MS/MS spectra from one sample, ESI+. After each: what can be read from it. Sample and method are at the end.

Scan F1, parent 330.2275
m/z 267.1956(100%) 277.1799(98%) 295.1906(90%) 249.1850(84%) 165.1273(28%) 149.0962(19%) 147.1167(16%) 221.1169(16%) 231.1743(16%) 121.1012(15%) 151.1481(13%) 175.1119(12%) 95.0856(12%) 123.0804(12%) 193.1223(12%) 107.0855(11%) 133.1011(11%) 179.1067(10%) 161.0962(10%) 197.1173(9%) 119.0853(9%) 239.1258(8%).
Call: Ion formula C17H32NO5+; adduct and structure open. Estimated probability 1.00. Observed at 526 s.
Peaks: 295.1906 C17H27O4+ loss of H2O + NH3; 277.1799 C17H25O3+ loss of 2 H2O + NH3; 267.1956 C16H27O3+ loss of CH5NO2; 249.1850 C16H25O2+ loss of CH7NO3; 231.1743 C16H23O+ loss of CH9NO4; 197.1173 C11H17O3+ loss of C6H15NO2; 179.1067 C11H15O2+ loss of C6H17NO3; 175.1119 C12H15O+ loss of C5H17NO4; 165.1273 C11H17O+ loss of C6H15NO4; 161.0962 C11H13O+ loss of C6H19NO4; 151.1481 C11H19+ loss of C6H13NO5; 149.0962 C10H13O+ loss of C7H19NO4; 147.1167 C11H15+ loss of C6H17NO5; 133.1011 C10H13+ loss of C7H19NO5; 123.0804 C8H11O+; 121.1012 C9H13+; 119.0853 C9H11+; 107.0855 C8H11+; 95.0856 C7H11+

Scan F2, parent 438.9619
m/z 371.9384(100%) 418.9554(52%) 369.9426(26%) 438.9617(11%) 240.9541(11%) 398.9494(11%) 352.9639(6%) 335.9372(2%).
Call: Unassigned. Observed at 535 s.

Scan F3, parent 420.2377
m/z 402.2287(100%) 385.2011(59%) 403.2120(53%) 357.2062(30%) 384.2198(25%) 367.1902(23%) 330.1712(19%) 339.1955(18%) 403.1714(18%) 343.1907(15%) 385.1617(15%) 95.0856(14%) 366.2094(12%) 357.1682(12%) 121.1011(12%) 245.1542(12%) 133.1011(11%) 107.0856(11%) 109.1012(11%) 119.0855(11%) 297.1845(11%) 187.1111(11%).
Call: Ion formula C23H34NO6+; adduct and structure open. Estimated probability 0.99. Observed at 522 s.
Peaks: 403.2120 C23H31O6+ loss of NH3; 402.2287 C23H32NO5+ loss of H2O; 385.2011 C23H29O5+ loss of H2O + NH3; 367.1902 C23H27O4+ loss of 2 H2O + NH3; 357.2062 C22H29O4+ loss of CH5NO2; 343.1907 C21H27O4+ loss of C2H7NO2; 339.1955 C22H27O3+ loss of CH7NO3; 297.1845 C20H25O2+ loss of C3H9NO4; 245.1542 C16H21O2+ loss of C7H13NO4; 187.1111 C13H15O+; 133.1011 C10H13+; 121.1011 C9H13+; 119.0855 C9H11+; 109.1012 C8H13+; 107.0856 C8H11+; 95.0856 C7H11+

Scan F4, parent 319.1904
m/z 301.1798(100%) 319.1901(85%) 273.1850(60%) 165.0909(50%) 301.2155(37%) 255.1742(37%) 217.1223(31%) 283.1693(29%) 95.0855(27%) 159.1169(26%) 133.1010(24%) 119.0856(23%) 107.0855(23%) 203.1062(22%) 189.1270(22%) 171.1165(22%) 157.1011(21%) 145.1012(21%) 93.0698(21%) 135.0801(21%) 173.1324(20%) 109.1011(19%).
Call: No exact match. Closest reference: 3,8,12,16-tetramethyl-7,18-dioxatricyclo[13.3.0.06,8]octadeca-2,11,15-trien-17-one, CC1=CCCC2(C)OC2CCC(C)=CC2OC(=O)C(C)=C2CC1 ([M+H]+ 317.2111), shifted by +1.9793 (+O -CH2). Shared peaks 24, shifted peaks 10. Ion C19H27O4+, neutral C19H26O4. The link is tentative. Observed at 525 s.
Peaks: 319.1901 C19H27O4+ precursor; 301.1798 C19H25O3+ loss of H2O; 283.1693 C19H23O2+ loss of 2 H2O; 273.1850 C18H25O2+ loss of CH2O2; 255.1742 C18H23O+ loss of CH2O2 + H2O; 203.1062 C13H15O2+ loss of C6H12O2; 189.1270 C13H17O+ loss of C6H10O3; 173.1324 C13H17+ loss of C6H10O4; 171.1165 C13H15+ loss of C6H12O4; 165.0909 C10H13O2+ loss of C9H14O2; 159.1169 C12H15+ loss of C7H12O4; 157.1011 C12H13+ loss of C7H14O4; 145.1012 C11H13+ loss of C8H14O4; 135.0801 C9H11O+ loss of C10H16O3; 133.1010 C10H13+ loss of C9H14O4; 119.0856 C9H11+; 109.1011 C8H13+; 107.0855 C8H11+; 95.0855 C7H11+; 93.0698 C7H9+

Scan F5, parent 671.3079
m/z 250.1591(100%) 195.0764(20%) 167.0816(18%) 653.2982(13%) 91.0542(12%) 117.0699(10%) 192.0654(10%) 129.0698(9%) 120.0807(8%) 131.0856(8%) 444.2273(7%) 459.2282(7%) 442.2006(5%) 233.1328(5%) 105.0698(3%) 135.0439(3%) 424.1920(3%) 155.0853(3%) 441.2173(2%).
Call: C37H43N4O8+; most likely C37H42N4O8 as [M+H]+. No structure assigned. Estimated probability 0.93. Observed at 537 s.
Peaks: 653.2982 C37H41N4O7+ loss of H2O; 459.2282 C28H31N2O4+; 444.2273 C27H30N3O3+; 442.2006 C28H28NO4+; 250.1591 C18H20N+; 233.1328 C18H17+; 195.0764 C9H11N2O3+; 192.0654 C10H10NO3+; 167.0816 C8H11N2O2+; 131.0856 C10H11+; 129.0698 C10H9+; 120.0807 C8H10N+; 117.0699 C9H9+; 91.0542 C7H7+

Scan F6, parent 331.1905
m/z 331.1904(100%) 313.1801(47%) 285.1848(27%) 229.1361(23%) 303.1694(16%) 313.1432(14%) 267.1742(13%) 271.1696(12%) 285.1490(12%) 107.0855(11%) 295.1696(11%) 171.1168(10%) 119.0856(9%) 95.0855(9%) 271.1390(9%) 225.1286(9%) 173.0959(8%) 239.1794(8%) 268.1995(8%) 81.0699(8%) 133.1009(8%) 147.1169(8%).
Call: Ion formula C20H27O4+; adduct and structure open. Estimated probability 1.00. Observed at 524 s.
Peaks: 331.1904 C20H27O4+ precursor; 313.1801 C20H25O3+ loss of H2O; 295.1696 C20H23O2+ loss of 2 H2O; 285.1848 C19H25O2+ loss of CH2O2; 285.1490 C18H21O3+ loss of C2H6O; 271.1696 C18H23O2+ loss of C2H4O2; 267.1742 C19H23O+ loss of CH2O2 + H2O; 239.1794 C18H23+ loss of C2H4O4; 173.0959 C12H13O+ loss of C8H14O3; 171.1168 C13H15+ loss of C7H12O4; 147.1169 C11H15+ loss of C9H12O4; 133.1009 C10H13+ loss of C10H14O4; 119.0856 C9H11+; 107.0855 C8H11+; 95.0855 C7H11+; 81.0699 C6H9+

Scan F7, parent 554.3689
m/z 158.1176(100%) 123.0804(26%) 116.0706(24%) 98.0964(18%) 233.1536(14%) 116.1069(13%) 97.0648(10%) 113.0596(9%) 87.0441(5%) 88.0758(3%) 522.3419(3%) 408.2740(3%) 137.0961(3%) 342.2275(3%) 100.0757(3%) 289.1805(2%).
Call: C30H52NO8+; most likely C30H51NO8 as [M+H]+. No structure assigned. Estimated probability 0.96. Observed at 532 s.
Peaks: 233.1536 C15H21O2+; 158.1176 C8H16NO2+; 123.0804 C8H11O+; 116.1069 C6H14NO+; 116.0706 C5H10NO2+; 113.0596 C6H9O2+; 98.0964 C6H12N+; 97.0648 C6H9O+; 87.0441 C4H7O2+
Structure candidates, most likely first: CCC1OC(=O)C(C)=CC(C)C(OC2OC(C)CC(N(C)C)C2O)C(C)(OC)CC(C)C(=O)C(C)=CC1(C)O as [M+H]+ 25%; CCC1OC(=O)C(C)C(O)C(C)C(OC2OC(C)CC(N(C)C)C2O)C(C)(OC)CC(C)C(=O)C(C)=CC1(C)O as [M+H-H2O]+ 6%; CCC1OC(=O)C(C)C(O)C(C)C(OC2OC(C)CC(N(C)C)C2O)C(C)(OC)CC(C)=C2OC1(C)C=C2C as [M+H]+ 6%; CCC1OC(=O)C(C)C(=O)C(C)C(OC2OC(C)CC(N(C)C)C2O)C(C)(OC)CC(C)C(=O)C(C)=CC1C as [M+H]+ (in silico) 3%; other 60%

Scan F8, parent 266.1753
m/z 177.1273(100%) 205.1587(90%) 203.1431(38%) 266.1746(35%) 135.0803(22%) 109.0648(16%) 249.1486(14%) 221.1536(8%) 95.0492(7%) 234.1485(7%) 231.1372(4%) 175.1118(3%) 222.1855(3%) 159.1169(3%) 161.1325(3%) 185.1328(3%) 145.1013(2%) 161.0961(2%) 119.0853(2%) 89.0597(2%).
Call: Ion formula C15H24NO3+; adduct and structure open. Estimated probability 1.00. Observed at 523 s.
Peaks: 266.1746 C15H24NO3+ precursor; 249.1486 C15H21O3+ loss of NH3; 234.1485 C14H20NO2+ loss of CH4O; 221.1536 C14H21O2+ loss of CH3NO; 205.1587 C14H21O+ loss of CH3NO2; 203.1431 C14H19O+ loss of CH5NO2; 177.1273 C12H17O+ loss of C3H7NO2; 135.0803 C9H11O+ loss of C6H13NO2; 109.0648 C7H9O+ loss of C8H15NO2; 95.0492 C6H7O+ loss of C9H17NO2

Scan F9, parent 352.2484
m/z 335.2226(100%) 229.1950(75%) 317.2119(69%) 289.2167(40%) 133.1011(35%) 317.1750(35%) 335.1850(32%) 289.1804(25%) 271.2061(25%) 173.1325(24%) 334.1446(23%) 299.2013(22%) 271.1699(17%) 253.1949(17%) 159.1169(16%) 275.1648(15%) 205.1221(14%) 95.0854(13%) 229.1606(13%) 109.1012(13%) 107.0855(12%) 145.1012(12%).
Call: C20H34NO4+; most likely C20H30O4 as [M+NH4]+. No structure assigned. Estimated probability 0.98. Observed at 543 s.
Peaks: 335.2226 C20H31O4+ loss of NH3; 317.2119 C20H29O3+ loss of H2O + NH3; 299.2013 C20H27O2+ loss of 2 H2O + NH3; 289.2167 C19H29O2+ loss of CH5NO2; 289.1804 C18H25O3+ loss of C2H9NO; 275.1648 C17H23O3+ loss of C3H11NO; 271.2061 C19H27O+ loss of CH7NO3; 271.1699 C18H23O2+ loss of C2H11NO2; 253.1949 C19H25+ loss of CH9NO4; 229.1950 C17H25+ loss of C3H9NO4; 205.1221 C13H17O2+ loss of C7H17NO2; 173.1325 C13H17+ loss of C7H17NO4; 159.1169 C12H15+ loss of C8H19NO4; 145.1012 C11H13+; 133.1011 C10H13+; 109.1012 C8H13+; 107.0855 C8H11+; 95.0854 C7H11+

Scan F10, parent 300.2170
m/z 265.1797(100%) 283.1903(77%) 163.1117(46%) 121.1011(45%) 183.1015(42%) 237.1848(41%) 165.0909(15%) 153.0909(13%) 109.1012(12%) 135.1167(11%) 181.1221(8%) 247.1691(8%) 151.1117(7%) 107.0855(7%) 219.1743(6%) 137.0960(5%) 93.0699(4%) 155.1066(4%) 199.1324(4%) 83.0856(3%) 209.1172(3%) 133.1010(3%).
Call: C16H30NO4+; most likely C16H26O4 as [M+NH4]+. No structure assigned. Estimated probability 0.98. Observed at 525 s.
Peaks: 283.1903 C16H27O4+ loss of NH3; 265.1797 C16H25O3+ loss of H2O + NH3; 247.1691 C16H23O2+ loss of 2 H2O + NH3; 237.1848 C15H25O2+ loss of CH5NO2; 219.1743 C15H23O+ loss of CH7NO3; 183.1015 C10H15O3+ loss of C6H15NO; 181.1221 C11H17O2+ loss of C5H13NO2; 165.0909 C10H13O2+ loss of C6H17NO2; 163.1117 C11H15O+ loss of C5H15NO3; 155.1066 C9H15O2+ loss of C7H15NO2; 153.0909 C9H13O2+ loss of C7H17NO2; 151.1117 C10H15O+ loss of C6H15NO3; 137.0960 C9H13O+ loss of C7H17NO3; 135.1167 C10H15+ loss of C6H15NO4; 121.1011 C9H13+ loss of C7H17NO4; 109.1012 C8H13+ loss of C8H17NO4; 107.0855 C8H11+ loss of C8H19NO4; 93.0699 C7H9+

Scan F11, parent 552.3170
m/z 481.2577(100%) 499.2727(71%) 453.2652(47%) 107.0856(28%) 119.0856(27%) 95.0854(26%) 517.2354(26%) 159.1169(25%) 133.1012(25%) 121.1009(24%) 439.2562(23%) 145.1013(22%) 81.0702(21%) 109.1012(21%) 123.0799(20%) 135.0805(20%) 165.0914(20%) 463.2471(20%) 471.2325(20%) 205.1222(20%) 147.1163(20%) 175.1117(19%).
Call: Ion formula C29H46NO9+; adduct and structure open. Estimated probability 0.99. Observed at 533 s.
Peaks: 481.2577 C29H37O6+ loss of H9NO3; 463.2471 C29H35O5+ loss of H11NO4; 439.2562 C23H37NO7+•; 205.1222 C13H17O2+; 175.1117 C12H15O+; 165.0914 C10H13O2+; 159.1169 C12H15+; 147.1163 C11H15+; 145.1013 C11H13+; 135.0805 C9H11O+; 133.1012 C10H13+; 123.0799 C8H11O+; 121.1009 C9H13+; 119.0856 C9H11+; 109.1012 C8H13+; 107.0856 C8H11+; 95.0854 C7H11+; 81.0702 C6H9+

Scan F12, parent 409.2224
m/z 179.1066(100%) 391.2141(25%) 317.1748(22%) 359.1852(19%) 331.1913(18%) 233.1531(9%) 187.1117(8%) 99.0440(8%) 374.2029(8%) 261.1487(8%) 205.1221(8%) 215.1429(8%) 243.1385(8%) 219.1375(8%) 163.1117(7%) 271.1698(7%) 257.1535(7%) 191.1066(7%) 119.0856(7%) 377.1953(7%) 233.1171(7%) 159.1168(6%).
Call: C22H33O7+; most likely C22H32O7 as [M+H]+. No structure assigned. Estimated probability 0.80. Observed at 521 s.
Peaks: 377.1953 C21H29O6+ loss of CH4O; 359.1852 C21H27O5+ loss of CH6O2; 331.1913 C20H27O4+ loss of C2H6O3; 317.1748 C19H25O4+ loss of C3H8O3; 271.1698 C18H23O2+ loss of C4H10O5; 261.1487 C16H21O3+ loss of C6H12O4; 257.1535 C17H21O2+ loss of C5H12O5; 243.1385 C16H19O2+ loss of C6H14O5; 233.1531 C15H21O2+ loss of C7H12O5; 233.1171 C14H17O3+ loss of C8H16O4; 219.1375 C14H19O2+ loss of C8H14O5; 215.1429 C15H19O+ loss of C7H14O6; 205.1221 C13H17O2+; 191.1066 C12H15O2+; 187.1117 C13H15O+; 179.1066 C11H15O2+; 163.1117 C11H15O+; 159.1168 C12H15+; 119.0856 C9H11+; 99.0440 C5H7O2+

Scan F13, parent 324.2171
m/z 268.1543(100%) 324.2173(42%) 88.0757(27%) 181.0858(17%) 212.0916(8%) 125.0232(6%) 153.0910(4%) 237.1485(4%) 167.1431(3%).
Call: Ion formula C18H30NO4+; adduct and structure open. Estimated probability 0.99. Observed at 541 s.
Peaks: 324.2173 C18H30NO4+ precursor; 268.1543 C14H22NO4+ loss of C4H8; 212.0916 C10H14NO4+ loss of C8H16; 181.0858 C10H13O3+ loss of C8H17NO; 125.0232 C6H5O3+ loss of C12H25NO; 88.0757 C4H10NO+

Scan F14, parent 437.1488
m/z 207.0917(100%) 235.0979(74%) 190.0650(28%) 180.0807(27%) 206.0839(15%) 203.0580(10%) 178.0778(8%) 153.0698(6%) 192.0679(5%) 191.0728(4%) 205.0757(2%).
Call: Losartan carboxylic acid, C22H21ClN6O2, [M+H]+, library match (level 2). SMILES CCCCc1nc(Cl)c(C(=O)O)n1Cc1ccc(-c2ccccc2-c2nn[nH]n2)cc1. Observed at 521 s.
Peaks: 235.0979 C14H11N4+ from *Cc1ccc(-c2ccccc2-c2nn[nH]n2)cc1; 207.0917 C14H11N2+; 206.0839 C14H10N2+•; 205.0757 C14H9N2+; 203.0580 C8H12ClN2O2+ from *n1c(CCCC)nc(Cl)c1C(=O)O; 190.0650 C14H8N+; 180.0807 C13H10N+; 153.0698 C12H9+

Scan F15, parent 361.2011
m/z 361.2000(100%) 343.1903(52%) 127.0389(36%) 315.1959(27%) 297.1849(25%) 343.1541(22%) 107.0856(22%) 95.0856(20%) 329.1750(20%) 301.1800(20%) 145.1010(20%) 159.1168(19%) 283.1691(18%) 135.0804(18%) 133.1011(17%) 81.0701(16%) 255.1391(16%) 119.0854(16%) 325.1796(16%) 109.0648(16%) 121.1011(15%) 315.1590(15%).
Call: Ion formula C21H29O5+; adduct and structure open. Estimated probability 1.00. Observed at 528 s.
Peaks: 361.2000 C21H29O5+ precursor; 343.1903 C21H27O4+ loss of H2O; 329.1750 C20H25O4+ loss of CH4O; 325.1796 C21H25O3+ loss of 2 H2O; 315.1959 C20H27O3+ loss of CH2O2; 315.1590 C19H23O4+ loss of C2H6O; 301.1800 C19H25O3+ loss of C2H4O2; 297.1849 C20H25O2+ loss of CH2O2 + H2O; 283.1691 C19H23O2+ loss of C2H6O3; 159.1168 C12H15+; 145.1010 C11H13+; 135.0804 C9H11O+; 133.1011 C10H13+; 127.0389 C6H7O3+; 121.1011 C9H13+; 119.0854 C9H11+; 109.0648 C7H9O+; 107.0856 C8H11+; 95.0856 C7H11+; 81.0701 C6H9+

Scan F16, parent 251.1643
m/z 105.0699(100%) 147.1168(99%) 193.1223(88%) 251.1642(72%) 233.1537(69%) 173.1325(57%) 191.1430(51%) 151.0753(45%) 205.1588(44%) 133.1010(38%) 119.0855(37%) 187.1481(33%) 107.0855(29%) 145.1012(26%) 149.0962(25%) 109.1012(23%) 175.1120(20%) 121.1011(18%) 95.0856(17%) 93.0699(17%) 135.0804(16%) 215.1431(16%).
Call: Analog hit: parthenolide | C=C1C(=O)OC2C1CCC(C)=CCCC1(C)OC21 | [M+H]+ | delta +2.0157 | +H2. (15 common, 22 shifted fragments) Formula C15H22O3, [M+H]+. Probably two more hydrogens (a reduced form); the site is not known. The link is tentative. Observed at 533 s.
Peaks: 251.1642 C15H23O3+ precursor; 233.1537 C15H21O2+ loss of H2O; 215.1431 C15H19O+ loss of 2 H2O; 205.1588 C14H21O+ loss of CH2O2; 193.1223 C12H17O2+ loss of C3H6O; 191.1430 C13H19O+ loss of C2H4O2; 187.1481 C14H19+ loss of CH2O2 + H2O; 175.1120 C12H15O+ loss of C3H8O2; 173.1325 C13H17+ loss of C2H6O3; 151.0753 C9H11O2+ loss of C6H12O; 149.0962 C10H13O+ loss of C5H10O2; 147.1168 C11H15+ loss of C4H8O3; 145.1012 C11H13+ loss of C4H10O3; 135.0804 C9H11O+ loss of C6H12O2; 133.1010 C10H13+ loss of C5H10O3; 121.1011 C9H13+ loss of C6H10O3; 119.0855 C9H11+ loss of C6H12O3; 109.1012 C8H13+ loss of C7H10O3; 107.0855 C8H11+ loss of C7H12O3; 105.0699 C8H9+ loss of C7H14O3; 95.0856 C7H11+ loss of C8H12O3; 93.0699 C7H9+ loss of C8H14O3

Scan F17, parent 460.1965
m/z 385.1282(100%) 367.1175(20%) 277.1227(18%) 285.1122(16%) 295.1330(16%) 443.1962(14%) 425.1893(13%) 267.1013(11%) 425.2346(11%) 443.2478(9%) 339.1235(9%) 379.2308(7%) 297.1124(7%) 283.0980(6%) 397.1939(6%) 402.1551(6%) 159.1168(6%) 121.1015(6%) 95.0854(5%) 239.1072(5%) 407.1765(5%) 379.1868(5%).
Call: C24H30NO8+; most likely C24H26O8 as [M+NH4]+. No structure assigned. Estimated probability 0.98. Observed at 524 s.
Peaks: 402.1551 C21H24NO7+ loss of C3H6O; 385.1282 C21H21O7+ loss of C3H9NO; 367.1175 C21H19O6+ loss of C3H11NO2; 339.1235 C20H19O5+ loss of C4H11NO3; 297.1124 C18H17O4+ loss of C6H13NO4; 295.1330 C19H19O3+ loss of C5H11NO5; 285.1122 C17H17O4+ loss of C7H13NO4; 277.1227 C19H17O2+ loss of C5H13NO6; 267.1013 C17H15O3+ loss of C7H15NO5; 239.1072 C16H15O2+; 159.1168 C12H15+; 121.1015 C9H13+; 95.0854 C7H11+
Structure candidates for C24H26O8 [M+NH4]+, most likely first: berkeleyacetal C, CC1OC2OC(=O)C3(C)CC4C5(CO5)C5=CC(=O)OC(C)(C)C5=CC(=O)C4(C)C(C1=O)C23 10%; other 90%

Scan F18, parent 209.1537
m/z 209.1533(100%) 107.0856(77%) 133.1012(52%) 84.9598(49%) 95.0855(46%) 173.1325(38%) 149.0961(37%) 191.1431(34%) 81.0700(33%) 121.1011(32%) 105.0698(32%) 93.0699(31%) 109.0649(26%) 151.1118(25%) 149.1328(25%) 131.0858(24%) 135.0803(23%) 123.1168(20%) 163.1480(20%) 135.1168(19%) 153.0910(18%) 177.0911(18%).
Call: Ion formula C13H21O2+; adduct and structure open. Estimated probability 1.00. Observed at 538 s.
Peaks: 209.1533 C13H21O2+ precursor; 191.1431 C13H19O+ loss of H2O; 173.1325 C13H17+ loss of 2 H2O; 163.1480 C12H19+ loss of CH2O2; 153.0910 C9H13O2+ loss of C4H8; 151.1118 C10H15O+ loss of C3H6O; 149.1328 C11H17+ loss of C2H4O2; 149.0961 C10H13O+ loss of C3H8O; 135.1168 C10H15+ loss of C3H6O2; 135.0803 C9H11O+ loss of C4H10O; 133.1012 C10H13+ loss of C3H8O2; 131.0858 C10H11+ loss of C3H10O2; 123.1168 C9H15+ loss of C4H6O2; 121.1011 C9H13+ loss of C4H8O2; 109.0649 C7H9O+ loss of C6H12O; 107.0856 C8H11+ loss of C5H10O2; 105.0698 C8H9+ loss of C5H12O2; 95.0855 C7H11+ loss of C6H10O2; 93.0699 C7H9+ loss of C6H12O2; 81.0700 C6H9+ loss of C7H12O2

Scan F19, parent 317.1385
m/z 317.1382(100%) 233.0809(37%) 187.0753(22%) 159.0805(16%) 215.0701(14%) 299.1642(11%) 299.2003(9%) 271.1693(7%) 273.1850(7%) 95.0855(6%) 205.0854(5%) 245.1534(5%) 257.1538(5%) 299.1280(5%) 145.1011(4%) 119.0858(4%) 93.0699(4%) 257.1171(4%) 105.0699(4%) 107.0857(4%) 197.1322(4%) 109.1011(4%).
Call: Ion formula C18H21O5+; adduct and structure open. Estimated probability 1.00. Observed at 527 s.
Peaks: 317.1382 C18H21O5+ precursor; 299.1280 C18H19O4+ loss of H2O; 257.1171 C16H17O3+ loss of C2H4O2; 245.1534 C16H21O2+ loss of C2O3; 233.0809 C13H13O4+ loss of C5H8O; 215.0701 C13H11O3+ loss of C5H10O2; 205.0854 C12H13O3+ loss of C6H8O2; 197.1322 C15H17+ loss of C3H4O5; 187.0753 C12H11O2+ loss of C6H10O3; 159.0805 C11H11O+ loss of C7H10O4; 145.1011 C11H13+ loss of C7H8O5; 119.0858 C9H11+ loss of C9H10O5; 109.1011 C8H13+; 107.0857 C8H11+; 105.0699 C8H9+; 95.0855 C7H11+; 93.0699 C7H9+

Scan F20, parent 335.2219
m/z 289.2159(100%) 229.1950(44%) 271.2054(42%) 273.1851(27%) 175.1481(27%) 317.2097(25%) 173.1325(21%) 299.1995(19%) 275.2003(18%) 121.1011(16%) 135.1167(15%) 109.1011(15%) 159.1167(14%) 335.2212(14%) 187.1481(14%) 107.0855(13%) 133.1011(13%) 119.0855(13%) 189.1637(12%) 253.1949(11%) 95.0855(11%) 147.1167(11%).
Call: Ion formula C20H31O4+; adduct and structure open. Estimated probability 1.00. Observed at 542 s.
Peaks: 335.2212 C20H31O4+ precursor; 299.1995 C20H27O2+ loss of 2 H2O; 289.2159 C19H29O2+ loss of CH2O2; 275.2003 C18H27O2+ loss of C2H4O2; 273.1851 C18H25O2+ loss of C2H6O2; 271.2054 C19H27O+ loss of CH2O2 + H2O; 253.1949 C19H25+ loss of CH6O4; 229.1950 C17H25+ loss of C3H6O4; 189.1637 C14H21+ loss of C6H10O4; 187.1481 C14H19+ loss of C6H12O4; 175.1481 C13H19+ loss of C7H12O4; 173.1325 C13H17+ loss of C7H14O4; 159.1167 C12H15+ loss of C8H16O4; 147.1167 C11H15+ loss of C9H16O4; 135.1167 C10H15+; 133.1011 C10H13+; 121.1011 C9H13+; 119.0855 C9H11+; 109.1011 C8H13+; 107.0855 C8H11+; 95.0855 C7H11+

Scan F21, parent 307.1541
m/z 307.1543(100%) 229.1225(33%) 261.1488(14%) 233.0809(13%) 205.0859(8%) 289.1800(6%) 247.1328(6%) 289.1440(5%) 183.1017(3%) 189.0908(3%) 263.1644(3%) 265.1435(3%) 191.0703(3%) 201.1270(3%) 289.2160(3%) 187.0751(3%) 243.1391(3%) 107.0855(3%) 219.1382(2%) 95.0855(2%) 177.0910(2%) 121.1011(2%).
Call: C17H23O5+; most likely C17H22O5 as [M+H]+. No structure assigned. Estimated probability 0.80. Observed at 537 s.
Peaks: 307.1543 C17H23O5+ precursor; 289.1440 C17H21O4+ loss of H2O; 265.1435 C15H21O4+ loss of C2H2O; 263.1644 C16H23O3+ loss of CO2; 261.1488 C16H21O3+ loss of CH2O2; 247.1328 C15H19O3+ loss of C2H4O2; 233.0809 C13H13O4+ loss of C4H10O; 229.1225 C15H17O2+ loss of C2H6O3; 219.1382 C14H19O2+ loss of C3H4O3; 205.0859 C12H13O3+ loss of C5H10O2; 201.1270 C14H17O+ loss of C3H6O4; 191.0703 C11H11O3+ loss of C6H12O2; 189.0908 C12H13O2+ loss of C5H10O3; 187.0751 C12H11O2+ loss of C5H12O3; 183.1017 C10H15O3+ loss of C7H8O2; 177.0910 C11H13O2+ loss of C6H10O3; 121.1011 C9H13+ loss of C8H10O5; 107.0855 C8H11+; 95.0855 C7H11+

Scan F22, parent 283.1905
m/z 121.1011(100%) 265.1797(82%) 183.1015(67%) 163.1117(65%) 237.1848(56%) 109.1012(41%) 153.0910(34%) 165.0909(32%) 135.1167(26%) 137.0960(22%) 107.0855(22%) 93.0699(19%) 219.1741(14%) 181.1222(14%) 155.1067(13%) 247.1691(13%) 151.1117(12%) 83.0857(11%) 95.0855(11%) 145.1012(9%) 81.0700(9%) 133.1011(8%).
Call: Ion formula C16H27O4+; adduct and structure open. Estimated probability 1.00. Observed at 525 s.
Peaks: 265.1797 C16H25O3+ loss of H2O; 247.1691 C16H23O2+ loss of 2 H2O; 237.1848 C15H25O2+ loss of CH2O2; 219.1741 C15H23O+ loss of CH2O2 + H2O; 183.1015 C10H15O3+ loss of C6H12O; 181.1222 C11H17O2+ loss of C5H10O2; 165.0909 C10H13O2+ loss of C6H14O2; 163.1117 C11H15O+ loss of C5H12O3; 155.1067 C9H15O2+ loss of C7H12O2; 153.0910 C9H13O2+ loss of C7H14O2; 151.1117 C10H15O+ loss of C6H12O3; 145.1012 C11H13+ loss of C5H14O4; 137.0960 C9H13O+ loss of C7H14O3; 135.1167 C10H15+ loss of C6H12O4; 133.1011 C10H13+ loss of C6H14O4; 121.1011 C9H13+ loss of C7H14O4; 109.1012 C8H13+ loss of C8H14O4; 107.0855 C8H11+ loss of C8H16O4; 95.0855 C7H11+ loss of C9H16O4; 93.0699 C7H9+ loss of C9H18O4; 83.0857 C6H11+; 81.0700 C6H9+

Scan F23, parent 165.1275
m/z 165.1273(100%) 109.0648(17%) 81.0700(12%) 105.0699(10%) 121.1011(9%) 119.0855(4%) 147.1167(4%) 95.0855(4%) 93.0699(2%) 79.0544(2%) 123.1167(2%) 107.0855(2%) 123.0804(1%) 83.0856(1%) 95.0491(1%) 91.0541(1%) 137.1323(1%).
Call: Ion formula C11H17O+; adduct and structure open. Estimated probability 1.00. Observed at 528 s.
Peaks: 165.1273 C11H17O+ precursor; 147.1167 C11H15+ loss of H2O; 137.1323 C10H17+ loss of CO; 123.1167 C9H15+ loss of C2H2O; 123.0804 C8H11O+ loss of C3H6; 121.1011 C9H13+ loss of C2H4O; 119.0855 C9H11+ loss of C2H6O; 109.0648 C7H9O+ loss of C4H8; 107.0855 C8H11+ loss of C3H6O; 105.0699 C8H9+ loss of C3H8O; 95.0855 C7H11+ loss of C4H6O; 95.0491 C6H7O+ loss of C5H10; 93.0699 C7H9+ loss of C4H8O; 91.0541 C7H7+ loss of C4H10O; 83.0856 C6H11+ loss of C5H6O; 81.0700 C6H9+ loss of C5H8O; 79.0544 C6H7+ loss of C5H10O

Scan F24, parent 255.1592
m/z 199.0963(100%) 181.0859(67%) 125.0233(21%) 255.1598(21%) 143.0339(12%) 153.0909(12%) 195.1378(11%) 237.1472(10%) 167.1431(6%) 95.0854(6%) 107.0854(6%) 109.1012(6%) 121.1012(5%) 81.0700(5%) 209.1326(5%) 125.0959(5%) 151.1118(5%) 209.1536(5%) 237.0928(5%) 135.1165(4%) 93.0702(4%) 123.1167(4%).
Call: Ion formula C14H23O4+; adduct and structure open. Estimated probability 1.00. Observed at 542 s.
Peaks: 255.1598 C14H23O4+ precursor; 209.1536 C13H21O2+ loss of CH2O2; 199.0963 C10H15O4+ loss of C4H8; 195.1378 C12H19O2+ loss of C2H4O2; 181.0859 C10H13O3+ loss of C4H10O; 167.1431 C11H19O+ loss of C3H4O3; 153.0909 C9H13O2+ loss of C5H10O2; 151.1118 C10H15O+ loss of C4H8O3; 143.0339 C6H7O4+ loss of C8H16; 135.1165 C10H15+ loss of C4H8O4; 125.0959 C8H13O+ loss of C6H10O3; 125.0233 C6H5O3+ loss of C8H18O; 121.1012 C9H13+ loss of C5H10O4; 109.1012 C8H13+ loss of C6H10O4; 107.0854 C8H11+ loss of C6H12O4; 95.0854 C7H11+ loss of C7H12O4; 81.0700 C6H9+ loss of C8H14O4

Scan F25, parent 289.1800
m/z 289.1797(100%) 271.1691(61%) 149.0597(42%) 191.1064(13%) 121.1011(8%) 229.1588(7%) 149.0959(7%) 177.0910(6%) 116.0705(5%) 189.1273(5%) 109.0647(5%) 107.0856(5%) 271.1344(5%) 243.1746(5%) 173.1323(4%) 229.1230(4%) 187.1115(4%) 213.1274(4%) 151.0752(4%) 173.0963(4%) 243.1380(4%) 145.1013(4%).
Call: Ion formula C18H25O3+; adduct and structure open. Estimated probability 1.00. Observed at 542 s.
Peaks: 289.1797 C18H25O3+ precursor; 271.1691 C18H23O2+ loss of H2O; 243.1746 C17H23O+ loss of CH2O2; 243.1380 C16H19O2+ loss of C2H6O; 229.1588 C16H21O+ loss of C2H4O2; 229.1230 C15H17O2+ loss of C3H8O; 213.1274 C15H17O+ loss of C3H8O2; 191.1064 C12H15O2+ loss of C6H10O; 189.1273 C13H17O+ loss of C5H8O2; 187.1115 C13H15O+ loss of C5H10O2; 177.0910 C11H13O2+ loss of C7H12O; 173.1323 C13H17+ loss of C5H8O3; 173.0963 C12H13O+ loss of C6H12O2; 151.0752 C9H11O2+ loss of C9H14O; 149.0959 C10H13O+ loss of C8H12O2; 149.0597 C9H9O2+ loss of C9H16O; 145.1013 C11H13+ loss of C7H12O3; 121.1011 C9H13+ loss of C9H12O3; 109.0647 C7H9O+ loss of C11H16O2; 107.0856 C8H11+ loss of C10H14O3

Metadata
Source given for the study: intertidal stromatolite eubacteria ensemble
MS platform: Q Exactive
Preparation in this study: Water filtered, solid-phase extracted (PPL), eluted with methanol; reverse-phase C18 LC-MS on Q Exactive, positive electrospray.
Site: S1
Material: pool water (dissolved organic matter)
Setting: stromatolite barrage pool
Method: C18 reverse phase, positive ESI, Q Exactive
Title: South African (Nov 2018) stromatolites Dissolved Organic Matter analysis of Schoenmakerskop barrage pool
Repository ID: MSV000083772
